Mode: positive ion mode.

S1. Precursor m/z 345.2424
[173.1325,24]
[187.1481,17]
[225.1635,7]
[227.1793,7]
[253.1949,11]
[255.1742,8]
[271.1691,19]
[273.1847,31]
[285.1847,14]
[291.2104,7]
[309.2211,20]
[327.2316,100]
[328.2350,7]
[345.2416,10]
The ion is C22H33O3+. (p = 1.00). RT = 35.5 min.
Annotated peaks: 173.1325 C13H17+; 187.1481 C14H19+; 225.1635 C17H21+; 227.1793 C17H23+; 253.1949 C19H25+ loss of C3H8O3; 255.1742 C18H23O+ loss of C4H10O2; 271.1691 C18H23O2+ loss of C4H10O; 273.1847 C18H25O2+ loss of C4H8O; 285.1847 C19H25O2+ loss of C3H8O; 291.2104 C22H27+ loss of 3 H2O; 309.2211 C22H29O+ loss of 2 H2O; 327.2316 C22H31O2+ loss of H2O; 345.2416 C22H33O3+ precursor

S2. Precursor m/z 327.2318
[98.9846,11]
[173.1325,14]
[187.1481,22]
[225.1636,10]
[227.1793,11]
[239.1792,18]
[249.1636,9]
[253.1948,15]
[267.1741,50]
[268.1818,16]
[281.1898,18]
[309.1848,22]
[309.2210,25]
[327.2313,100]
The ion is C22H31O2+. This ion alone may not settle the call. (p = 0.98). RT = 35.5 min.
Annotated peaks: 173.1325 C13H17+; 187.1481 C14H19+; 225.1636 C17H21+; 227.1793 C17H23+; 239.1792 C18H23+ loss of C4H8O2; 249.1636 C19H21+ loss of C3H10O2; 267.1741 C19H23O+ loss of C3H8O; 281.1898 C20H25O+ loss of C2H6O; 309.2210 C22H29O+ loss of H2O; 327.2313 C22H31O2+ precursor

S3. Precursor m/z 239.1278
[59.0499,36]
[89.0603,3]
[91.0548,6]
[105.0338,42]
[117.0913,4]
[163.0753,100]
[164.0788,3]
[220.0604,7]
Ion C13H19O4+, likely [M+H]+ of C13H18O4; structure open. (p = 0.97). RT = 35.4 min.
Chance of each structure for C13H18O4 [M+H]+: 2-[2-(2-methoxyethoxy)ethoxy]-1-phenylethanone, COCCOCCOCC(=O)c1ccccc1 (0.14); 1-(2-hydroxypropoxy)propan-2-yl benzoate, CC(O)COCC(C)OC(=O)c1ccccc1 (0.09); other (0.77)
Annotated peaks: 59.0499 C3H7O+; 91.0548 C7H7+; 105.0338 C7H5O+; 163.0753 C10H11O2+ loss of C3H8O2

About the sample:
Sample origin: Aspergillus nidulans
MS platform: Q Exactive
Preparation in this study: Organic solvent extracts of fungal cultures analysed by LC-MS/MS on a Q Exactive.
Sample metadata: genotype: wild type; extract: organic solvent extract; strain: FGSC A4
Study: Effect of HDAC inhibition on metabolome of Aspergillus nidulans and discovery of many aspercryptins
Keywords: HDAC inhibition, natural products, Secondary Metabolites, aspercryptin, fellutamide
MassIVE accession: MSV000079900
